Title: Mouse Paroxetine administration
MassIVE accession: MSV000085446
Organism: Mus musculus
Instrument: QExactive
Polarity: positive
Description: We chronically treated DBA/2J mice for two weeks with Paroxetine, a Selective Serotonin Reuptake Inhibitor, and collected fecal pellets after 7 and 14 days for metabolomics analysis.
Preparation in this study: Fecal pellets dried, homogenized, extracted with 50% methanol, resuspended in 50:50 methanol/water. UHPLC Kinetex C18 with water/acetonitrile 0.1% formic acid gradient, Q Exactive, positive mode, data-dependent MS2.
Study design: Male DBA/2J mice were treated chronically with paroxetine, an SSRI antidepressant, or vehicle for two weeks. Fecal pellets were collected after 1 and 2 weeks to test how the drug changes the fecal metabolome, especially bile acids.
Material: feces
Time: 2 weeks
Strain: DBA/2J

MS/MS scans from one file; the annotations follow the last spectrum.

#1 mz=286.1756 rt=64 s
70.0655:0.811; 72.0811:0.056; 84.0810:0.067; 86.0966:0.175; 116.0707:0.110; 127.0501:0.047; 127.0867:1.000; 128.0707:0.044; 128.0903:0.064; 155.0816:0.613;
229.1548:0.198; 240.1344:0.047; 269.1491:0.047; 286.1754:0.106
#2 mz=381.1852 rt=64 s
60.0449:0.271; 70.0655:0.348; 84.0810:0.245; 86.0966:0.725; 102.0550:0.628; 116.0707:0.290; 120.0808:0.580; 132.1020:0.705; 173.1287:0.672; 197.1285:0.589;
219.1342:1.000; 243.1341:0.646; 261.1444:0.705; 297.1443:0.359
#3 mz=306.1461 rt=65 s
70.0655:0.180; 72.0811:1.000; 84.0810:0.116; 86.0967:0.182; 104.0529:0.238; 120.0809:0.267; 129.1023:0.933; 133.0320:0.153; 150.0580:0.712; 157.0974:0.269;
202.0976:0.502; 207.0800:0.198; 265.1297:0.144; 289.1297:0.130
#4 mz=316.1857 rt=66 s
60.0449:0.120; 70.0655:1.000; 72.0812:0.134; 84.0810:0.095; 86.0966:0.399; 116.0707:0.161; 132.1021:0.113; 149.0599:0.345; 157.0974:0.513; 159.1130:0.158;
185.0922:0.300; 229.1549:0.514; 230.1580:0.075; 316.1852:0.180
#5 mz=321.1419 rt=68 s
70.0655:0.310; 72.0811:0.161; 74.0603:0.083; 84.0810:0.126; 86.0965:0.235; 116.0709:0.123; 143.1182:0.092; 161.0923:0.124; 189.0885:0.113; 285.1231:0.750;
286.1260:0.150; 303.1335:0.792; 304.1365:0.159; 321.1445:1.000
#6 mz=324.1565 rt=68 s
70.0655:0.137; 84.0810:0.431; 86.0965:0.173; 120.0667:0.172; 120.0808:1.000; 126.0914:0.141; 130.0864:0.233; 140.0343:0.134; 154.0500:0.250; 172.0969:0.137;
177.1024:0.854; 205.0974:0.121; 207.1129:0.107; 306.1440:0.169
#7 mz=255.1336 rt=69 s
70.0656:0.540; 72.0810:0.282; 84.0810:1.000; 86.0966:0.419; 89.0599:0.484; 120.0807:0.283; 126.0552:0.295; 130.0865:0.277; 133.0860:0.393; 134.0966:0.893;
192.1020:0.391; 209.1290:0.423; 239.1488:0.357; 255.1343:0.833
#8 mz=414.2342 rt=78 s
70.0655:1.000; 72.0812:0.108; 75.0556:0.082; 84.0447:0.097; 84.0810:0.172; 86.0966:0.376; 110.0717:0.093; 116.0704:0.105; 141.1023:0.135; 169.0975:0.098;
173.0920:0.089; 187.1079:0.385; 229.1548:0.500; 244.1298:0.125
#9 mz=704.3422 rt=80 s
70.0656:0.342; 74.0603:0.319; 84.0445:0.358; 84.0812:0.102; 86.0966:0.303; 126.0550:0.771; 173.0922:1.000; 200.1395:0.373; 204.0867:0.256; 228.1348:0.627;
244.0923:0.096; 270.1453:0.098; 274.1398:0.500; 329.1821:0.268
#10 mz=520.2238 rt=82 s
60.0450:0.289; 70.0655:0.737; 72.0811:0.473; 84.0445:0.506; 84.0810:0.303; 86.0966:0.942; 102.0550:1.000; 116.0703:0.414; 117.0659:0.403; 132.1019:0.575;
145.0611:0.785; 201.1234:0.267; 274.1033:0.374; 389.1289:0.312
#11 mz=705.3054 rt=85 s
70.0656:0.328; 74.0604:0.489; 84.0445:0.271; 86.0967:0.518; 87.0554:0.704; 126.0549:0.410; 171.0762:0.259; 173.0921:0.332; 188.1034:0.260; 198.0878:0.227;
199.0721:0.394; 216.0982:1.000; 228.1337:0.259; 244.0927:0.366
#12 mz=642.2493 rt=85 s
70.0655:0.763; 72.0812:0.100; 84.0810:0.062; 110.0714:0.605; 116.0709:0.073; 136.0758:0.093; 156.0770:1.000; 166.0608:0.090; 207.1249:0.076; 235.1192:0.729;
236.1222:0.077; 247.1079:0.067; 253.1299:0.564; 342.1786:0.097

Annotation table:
1 (286.1756): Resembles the [M+H]+ spectrum of diprotin A (CCC(C)C(N)C(=O)N1CCCC1C(=O)NC(C(=O)O)C(C)CC, m/z 342.2387); the precursor differs by -C4H8. Ion C13H24N3O4+, neutral C13H23N3O4. The formula is firmer than the structure.
Annotated peaks: 70.0655 = C4H8N+ | 72.0811 = C4H10N+ | 84.0810 = C5H10N+ | 86.0966 = C5H12N+ | 116.0707 = C5H10NO2+ loss of C8H14N2O2 | 127.0867 = C6H11N2O+ loss of C7H13NO3 | 155.0816 = C7H11N2O2+ loss of C6H13NO2 | 229.1548 = C11H21N2O3+ loss of C2H3NO | 286.1754 = C13H24N3O4+ precursor
2 (381.1852): C15H29N2O9+; most likely C15H28N2O9 as [M+H]+. No structure assigned.
Annotated peaks: 60.0449 = C2H6NO+ | 70.0655 = C4H8N+ | 84.0810 = C5H10N+ | 86.0966 = C5H12N+ | 102.0550 = C4H8NO2+ | 116.0707 = C5H10NO2+ | 120.0808 = C8H10N+ | 132.1020 = C6H14NO2+ | 173.1287 = C8H17N2O2+ | 197.1285 = C10H17N2O2+ loss of C5H12O7 | 219.1342 = C9H19N2O4+ loss of C6H10O5 | 243.1341 = C11H19N2O4+ loss of C4H10O5 | 261.1444 = C11H21N2O5+ loss of C4H8O4 | 297.1443 = C14H21N2O5+ loss of CH8O4
3 (306.1461): C12H24N3O4S+; most likely C12H23N3O4S as [M+H]+. No structure assigned.
Annotated peaks: 70.0655 = C4H8N+ | 72.0811 = C4H10N+ | 84.0810 = C5H10N+ | 86.0967 = C5H12N+ | 104.0529 = C4H10NS+ | 120.0809 = C8H10N+ loss of C4H14N2O4S | 129.1023 = C6H13N2O+ loss of C6H11NO3S | 133.0320 = C5H9O2S+ loss of C7H15N3O2 | 150.0580 = C5H12NO2S+ loss of C7H12N2O2 | 157.0974 = C7H13N2O2+ loss of C5H11NO2S | 202.0976 = C11H12N3O+ loss of CH12O3S | 207.0800 = C7H15N2O3S+ loss of C5H9NO
4 (316.1857): C14H26N3O5+; most likely C14H25N3O5 as [M+H]+. No structure assigned.
Chance of each structure for C14H25N3O5 [M+H]+: Ser-Pro-Leu, CC(C)CC(NC(=O)C1CCCN1C(=O)C(N)CO)C(=O)O 0.12 | Ser-Pro-Ile, CCC(C)C(NC(=O)C1CCCN1C(=O)C(N)CO)C(=O)O 0.06 | something else 0.82
Annotated peaks: 60.0449 = C2H6NO+ | 70.0655 = C4H8N+ | 72.0812 = C4H10N+ | 84.0810 = C5H10N+ | 86.0966 = C5H12N+ | 116.0707 = C5H10NO2+ | 132.1021 = C6H14NO2+ loss of C8H12N2O3 | 149.0599 = C9H9O2+ loss of C5H17N3O3 | 157.0974 = C7H13N2O2+ loss of C7H13NO3 | 159.1130 = C7H15N2O2+ loss of C7H11NO3 | 185.0922 = C8H13N2O3+ loss of C6H13NO2 | 229.1549 = C11H21N2O3+ loss of C3H5NO2 | 316.1852 = C14H26N3O5+ precursor
5 (321.1419): Composition C14H22N2NaO5+; not identified further. This ion alone may not settle the call.
Annotated peaks: 70.0655 = C4H8N+ | 72.0811 = C4H10N+ | 74.0603 = C3H8NO+ | 84.0810 = C5H10N+ | 86.0965 = C5H12N+ | 116.0709 = C5H10NO2+ | 143.1182 = C7H15N2O+ loss of C7H7NaO4 | 161.0923 = C6H13N2O3+ loss of C8H9NaO2 | 189.0885 = C10H14NaO2+ loss of C4H8N2O3 | 303.1335 = C14H20N2NaO4+ loss of H2O | 321.1445 = C14H22N2NaO5+ precursor
6 (324.1565): C15H22N3O5+; most likely C15H21N3O5 as [M+H]+. No structure assigned.
Chance of each structure for C15H21N3O5 [M+H]+: Gly-Phe-Thr, CC(O)C(NC(=O)C(Cc1ccccc1)NC(=O)CN)C(=O)O 0.23 | something else 0.77
Annotated peaks: 70.0655 = C4H8N+ | 84.0810 = C5H10N+ | 86.0965 = C5H12N+ | 120.0808 = C8H10N+ | 126.0914 = C7H12NO+ loss of C8H10N2O4 | 130.0864 = C6H12NO2+ loss of C9H10N2O3 | 140.0343 = C6H6NO3+ loss of C9H16N2O2 | 154.0500 = C7H8NO3+ loss of C8H14N2O2 | 172.0969 = C8H14NO3+ loss of C7H8N2O2 | 177.1024 = C10H13N2O+ loss of C5H9NO4 | 205.0974 = C11H13N2O2+ loss of C4H9NO3 | 207.1129 = C11H15N2O2+ loss of C4H7NO3 | 306.1440 = C15H20N3O4+ loss of H2O
7 (255.1336): Best ion formula, uncertain: C12H19N2O4+.
Annotated peaks: 70.0656 = C4H8N+ loss of C8H11NO4 | 72.0810 = C4H10N+ loss of C8H9NO4 | 84.0810 = C5H10N+ loss of C7H9NO4 | 86.0966 = C5H12N+ loss of C7H7NO4 | 89.0599 = C4H9O2+ loss of C8H10N2O2 | 120.0807 = C8H10N+ loss of C4H9NO4 | 126.0552 = C6H8NO2+ loss of C6H11NO2 | 130.0865 = C6H12NO2+ loss of C6H7NO2 | 133.0860 = C6H13O3+ loss of C6H6N2O | 134.0966 = C9H12N+ loss of C3H7NO4 | 192.1020 = C11H14NO2+ loss of CH5NO2 | 209.1290 = C11H17N2O2+ loss of CH2O2 | 255.1343 = C12H19N2O4+ precursor
8 (414.2342): C18H32N5O6+; most likely C18H31N5O6 as [M+H]+. No structure assigned.
Annotated peaks: 70.0655 = C4H8N+ | 72.0812 = C4H10N+ | 75.0556 = C2H7N2O+ | 84.0447 = C4H6NO+ | 84.0810 = C5H10N+ | 86.0966 = C5H12N+ | 110.0717 = C5H8N3+ | 116.0704 = C5H10NO2+ | 141.1023 = C7H13N2O+ | 169.0975 = C8H13N2O2+ | 173.0920 = C7H13N2O3+ | 187.1079 = C8H15N2O3+ | 229.1548 = C11H21N2O3+ loss of C7H11N3O3 | 244.1298 = C10H18N3O4+ loss of C8H14N2O2
9 (704.3422): C29H50N7O13+; most likely C29H49N7O13 as [M+H]+. No structure assigned. Class: Carboxylic acids and derivatives.
Annotated peaks: 70.0656 = C4H8N+ | 74.0603 = C3H8NO+ | 84.0445 = C4H6NO+ | 84.0812 = C5H10N+ | 86.0966 = C5H12N+ | 126.0550 = C6H8NO2+ | 173.0922 = C7H13N2O3+ | 200.1395 = C9H18N3O2+ | 204.0867 = C8H14NO5+ | 228.1348 = C10H18N3O3+ | 244.0923 = C9H14N3O5+ | 274.1398 = C11H20N3O5+
10 (520.2238): C20H34N5O11+; most likely C20H33N5O11 as [M+H]+. No structure assigned.
Annotated peaks: 60.0450 = C2H6NO+ | 70.0655 = C4H8N+ | 72.0811 = C4H10N+ | 84.0445 = C4H6NO+ | 84.0810 = C5H10N+ | 86.0966 = C5H12N+ | 102.0550 = C4H8NO2+ | 116.0703 = C5H10NO2+ | 117.0659 = C4H9N2O2+ | 132.1019 = C6H14NO2+ | 145.0611 = C5H9N2O3+ | 201.1234 = C9H17N2O3+ | 274.1033 = C10H16N3O6+ | 389.1289 = C14H21N4O9+ loss of C6H13NO2
11 (705.3054): Level 4: C26H49N4O18+.
Annotated peaks: 70.0656 = C4H8N+ | 74.0604 = C3H8NO+ | 84.0445 = C4H6NO+ | 86.0967 = C5H12N+ | 87.0554 = C3H7N2O+ | 126.0549 = C6H8NO2+ | 171.0762 = C7H11N2O3+ | 173.0921 = C7H13N2O3+ | 188.1034 = C7H14N3O3+ | 198.0878 = C8H12N3O3+ | 199.0721 = C8H11N2O4+ | 216.0982 = C8H14N3O4+ | 228.1337 = C10H18N3O3+ | 244.0927 = C9H14N3O5+
12 (642.2493): Composition C29H36N7O10+; not identified further.
Annotated peaks: 70.0655 = C4H8N+ | 72.0812 = C4H10N+ | 84.0810 = C5H10N+ | 110.0714 = C5H8N3+ | 116.0709 = C5H10NO2+ | 136.0758 = C8H10NO+ | 156.0770 = C6H10N3O2+ | 166.0608 = C7H8N3O2+ | 207.1249 = C10H15N4O+ | 247.1079 = C13H15N2O3+ | 342.1786 = C14H24N5O5+
